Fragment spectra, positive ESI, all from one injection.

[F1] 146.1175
60.0845	3
72.0809	7	C4H10N+ loss of C3H6O2
82.0667	4
84.0813	11	C5H10N+ loss of C2H6O2
86.0965	11	C5H12N+ loss of C2H4O2
87.0445	100	C4H7O2+ loss of C3H9N
88.0475	6
100.0765	4	C5H10NO+ loss of C2H6O
115.0228	2
146.1178	42	precursor
Interpretation: Composition C7H16NO2+; not identified further. Retention time: 0.2 min.

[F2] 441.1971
85.0285	51	C4H5O2+
97.0286	85	C5H5O2+
103.0395	13	C4H7O3+
113.0619	16
127.0387	36	C6H7O3+
143.0706	100	C7H11O3+
144.0732	12
145.0489	19	C6H9O4+
185.0822	42
203.0936	19
Interpretation: Composition C18H33O12+; not identified further. Retention time: 0.5 min.

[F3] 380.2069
85.0287	51	C4H5O2+
117.0701	18	C9H9+
144.1012	7	C7H14NO2+
145.1010	49	C11H13+
163.0751	7	C10H11O2+
173.0958	18	C12H13O+
191.1073	32	C12H15O2+ loss of C8H15NO4
275.1279	100	C16H19O4+ loss of C4H11NO2
276.1314	11
380.2064	40	precursor
Interpretation: Composition C20H30NO6+; not identified further. Class: Fatty Acyls. Retention time: 2.7 min.

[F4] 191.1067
91.0545	30	C7H7+ loss of C5H8O2
107.0486	18	C7H7O+ loss of C5H8O
115.0542	27	C9H7+ loss of C3H8O2
116.0612	19	C9H8+•
117.0697	100	C9H9+ loss of C3H6O2
118.0771	18	C9H10+•
130.0696	12
131.0850	44	C10H11+ loss of C2H4O2
145.1016	20	C11H13+ loss of CH2O2
159.0809	20	C11H11O+ loss of CH4O
Interpretation: Composition C12H15O2+; not identified further. Retention time: 2.9 min.

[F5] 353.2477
143.0861	87	C11H11+
145.1013	81	C11H13+
157.1012	71	C12H13+ loss of C12H20O2
183.1164	50	C14H15+ loss of C10H18O2
209.1329	59	C16H17+ loss of C8H16O2
227.1439	58	C16H19O+ loss of C8H14O
235.1479	100	C18H19+ loss of C6H14O2
245.1542	55	C16H21O2+ loss of C8H12
253.1591	48	C18H21O+ loss of C6H12O
297.1848	63	C20H25O2+ loss of C4H8
Interpretation: Composition C24H33O2+; not identified further. Class: Steroids and steroid derivatives. Retention time: 3.3 min.

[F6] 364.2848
72.0817	3	C4H10N+
83.0849	1	C6H11+
93.0696	1	C7H9+
121.0650	4	C8H9O+
164.1077	1	C10H14NO+
166.1224	11	C10H16NO+ loss of C12H22O2
167.1247	1
242.2131	1
244.2278	2	C14H30NO2+ loss of C8H8O
364.2849	100	precursor
Interpretation: Composition C22H38NO3+; not identified further. Retention time: 3.3 min.

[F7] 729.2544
137.0599	11	C8H9O2+
147.0423	2
151.0390	100	C8H7O3+
152.0417	11
259.0960	8	C15H15O4+
365.1357	2
393.1342	3
499.1735	2
Interpretation: Composition C40H41O13+; not identified further. Retention time: 3.4 min.

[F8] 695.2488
137.0595	28	C8H9O2+
151.0391	100	C8H7O3+
152.0427	10
231.0662	6	C13H11O4+
259.0969	12	C15H15O4+
297.1125	33	C18H17O4+
298.1160	8
321.1117	8	C20H17O4+
339.1213	6
553.1851	5	C33H29O8+ loss of C7H10O3
Interpretation: Composition C40H39O11+; not identified further. Retention time: 3.5 min.

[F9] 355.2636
105.0697	29	C8H9+
119.0857	35	C9H11+
133.1010	28	C10H13+
145.1010	36	C11H13+
147.1170	35	C11H15+
159.1175	36	C12H15+ loss of C12H20O2
185.1322	28	C14H17+ loss of C10H18O2
199.1480	28	C15H19+ loss of C9H16O2
213.1640	40	C16H21+ loss of C8H14O2
355.2628	100	precursor
Interpretation: Likely formula C24H38O4 ([M+H-2H2O]+, ion C24H35O2+). Class: Steroids and steroid derivatives. Retention time: 3.6 min.
Possible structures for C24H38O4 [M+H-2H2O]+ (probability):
Apocholic acid, CC(CCC(=O)O)C1CCC2=C3CCC4CC(O)CCC4(C)C3CC(O)C21C: 30%
CC(CCC(=O)O)C1CCC2C3C(O)CC4CCC=CC4(C)C3CC(O)C12C: 22%
not listed: 48%

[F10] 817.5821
151.0394	26	C8H7O3+
153.0539	14	C8H9O3+
311.0949	7
327.0879	7
337.2513	4
355.2625	100	C24H35O2+
356.2668	30
357.2665	4
373.2743	51	C24H37O3+
374.2763	17
Interpretation: Composition C48H81O10+; not identified further. Class: Steroids and steroid derivatives. Retention time: 3.6 min.
Possible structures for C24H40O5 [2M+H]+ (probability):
cholic acid, CC(CCC(=O)O)C1CCC2C3C(O)CC4CC(O)CCC4(C)C3CC(O)C12C: 30%
not listed: 70%

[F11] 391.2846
133.1009	37	C10H13+
145.1018	28	C11H13+
147.1176	38	C11H15+
159.1159	31
161.1308	39
213.1645	28	C16H21+ loss of C8H18O4
327.2699	21
337.2530	34	C24H33O+ loss of 3 H2O
355.2636	100	C24H35O2+ loss of 2 H2O
356.2646	24
Interpretation: Likely formula C24H38O4 ([M+H]+, ion C24H39O4+). Class: Steroids and steroid derivatives. Retention time: 3.8 min.
Possible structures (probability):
CC(CCC(=O)O)C1CCC2C3CC(=O)C4CC(O)CCC4(C)C3CCC12C as [M+H]+: 16%
3beta,7beta-Dihydroxychol-5-en-24-oic Acid, CC(CCC(=O)O)C1CCC2C3C(O)C=C4CC(O)CCC4(C)C3CCC12C as [M+H]+: 6%
Muricholic acid, CC(CCC(=O)O)C1CCC2C3C(O)C(O)C4CC(O)CCC4(C)C3CCC12C as [M+H-H2O]+: 4%
12alpha-hydroxy-3-oxo-5beta-cholan-24-oate, CC(CCC(=O)O)C1CCC2C3CCC4CC(=O)CCC4(C)C3CC(O)C12C as [M+H]+: 4%
not listed: 70%

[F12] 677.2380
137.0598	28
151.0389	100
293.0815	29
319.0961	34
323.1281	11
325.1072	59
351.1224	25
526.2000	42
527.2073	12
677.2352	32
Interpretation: Unassigned. Retention time: 4.1 min.

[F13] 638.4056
134.0591	87
135.0609	8
147.1134	6
152.0704	100	C8H10NO2+
161.1302	7
231.1392	6
469.3342	17	C33H43NO+•
487.3467	7
620.3956	6	C38H54NO6+ loss of H2O
638.3966	7
Interpretation: Likely formula C38H55NO7 ([M+H]+, ion C38H56NO7+). Class: Prenol lipids. Retention time: 4.5 min.
Possible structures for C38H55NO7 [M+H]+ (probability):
CNc1ccccc1C(=O)OC1CC2(C)C(O)CC3(C)C(C(=O)CC4C5(C)CCC(O)C(C)(CO)C5CCC43C)C2CC1(C)C=O: 44%
CNc1ccccc1C(=O)OC1CC2(C)C(O)CC3(C)C4(C)CCC5C(C)(CO)C(O)CCC5(C)C4CC4OC43C2CC1(C)C=O: 18%
not listed: 38%

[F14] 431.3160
121.1014	10	C9H13+
147.1171	16	C11H15+
157.1012	28	C12H13+
159.1170	18	C12H15+
175.1122	11	C12H15O+
253.1954	83	C19H25+ loss of C8H18O4
254.1988	18
271.2061	100	C19H27O+ loss of C8H16O3
272.2097	20
413.3054	18
Interpretation: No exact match. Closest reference: diosgenin, CC1CCC2(OC1)OC1CC3C4CC=C5CC(O)CCC5(C)C4CCC3(C)C1C2C ([M+H]+ 415.3207), shifted by +15.9949 (+O). So [M+H]+ of C27H42O4. Reads as an extra oxygen (hydroxylated or oxidized form). The link is tentative. Retention time: 5.0 min.

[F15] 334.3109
72.0816	4	C4H10N+
93.0702	1	C7H9+
103.0541	1
121.0650	5	C8H9O+
164.1066	3	C10H14NO+ loss of C12H26
166.1228	15	C10H16NO+ loss of C12H24
167.1259	2
212.2380	1	C14H30N+ loss of C8H10O
214.2532	4	C14H32N+ loss of C8H8O
334.3105	100	precursor
Interpretation: Composition C22H40NO+; not identified further. Class: Phenol ethers. Retention time: 5.1 min.

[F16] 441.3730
109.1017	61	C8H13+
121.1014	66	C9H13+
133.1014	57	C10H13+
135.1168	73	C10H15+
161.1329	71	C12H17+
163.1488	100	C12H19+
175.1485	71	C13H19+
203.1804	74	C15H23+
215.1799	55	C16H23+
229.1951	56	C17H25+
Interpretation: Composition C30H49O2+; not identified further. Class: Prenol lipids. Retention time: 5.7 min.

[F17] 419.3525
136.0515	5
137.0591	100	C8H9O2+
138.0640	11
163.0750	14	C10H11O2+
177.0911	79	C11H13O2+
178.0962	7
184.8894	6
191.1084	25
192.1109	4
273.2176	5
Interpretation: Likely formula C27H46O3 ([M+H]+, ion C27H47O3+). Class: Prenol lipids. Retention time: 7.0 min.
Possible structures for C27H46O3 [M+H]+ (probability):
Cc1cc(O)cc2c1OC(C)(CCCC(C)CCCC(C)CCCC(C)CO)CC2: 49%
not listed: 51%

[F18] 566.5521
252.2686	12	C17H34N+
264.2683	100	C18H34N+
265.2709	28
282.2798	46	C18H36NO+
283.2822	9
292.3017	7
310.3105	22	C20H40NO+
327.3347	6
564.6080	5
564.6414	5
Interpretation: [M+H]+ of Cer 18:1;O2/18:0, C36H71NO3 (rule-based lipid annotation). Double-bond positions are not determined. Retention time: 8.6 min.

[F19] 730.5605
209.1340	16
213.1631	13	C16H21+
227.1390	16
319.2420	21	C24H31+
337.2515	54
338.2573	21
355.2642	19	C24H35O2+
412.2852	100	C26H38NO3+
413.2874	31
686.4388	12
Interpretation: Likely formula C44H75NO7 ([M+H]+, ion C44H76NO7+). Class: Steroids and steroid derivatives. Retention time: 8.7 min.
Possible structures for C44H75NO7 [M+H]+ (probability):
CCCCCCCCC=CCCCCCCCC(=O)OC1CCC2(C)C(C1)CC(O)C1C2CC(O)C2(C)C(C(C)CCC(=O)NCC(=O)O)CCC12 (in silico): 18%
CCCCCCCCC=CCCCCCCCC(=O)OC1CC2C(C(O)CC3CC(O)CCC32C)C2CCC(C(C)CCC(=O)NCC(=O)O)C12C (in silico): 4%
not listed: 78%

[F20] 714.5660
158.0797	9
201.1638	12	C15H21+
215.1792	17	C16H23+
252.1596	9	C14H22NO3+
321.2580	18	C24H33+
339.2689	33	C24H35O+
340.2686	12
412.2861	8	C26H38NO3+
414.2984	100
415.3066	29	C23H43O6+
Interpretation: Composition C44H76NO6+; not identified further. Class: Steroids and steroid derivatives. Retention time: 9.0 min.

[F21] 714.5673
158.0811	12	C7H12NO3+
201.1644	7	C15H21+
211.1505	7
215.1795	13	C16H23+
229.1602	9
321.2573	15	C24H33+
339.2680	40	C24H35O+
340.2720	7
414.3004	100	C26H40NO3+
415.3054	31
Interpretation: Likely formula C44H75NO6 ([M+H]+, ion C44H76NO6+). Class: Steroids and steroid derivatives. Retention time: 9.4 min.
Possible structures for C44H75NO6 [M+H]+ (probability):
CCCCCCCCC=CCCCCCCCC(=O)OC1CCC2(C)C(CCC3C2CC(O)C2(C)C(C(C)CCC(=O)NCC(=O)O)CCC32)C1 (in silico): 14%
not listed: 86%
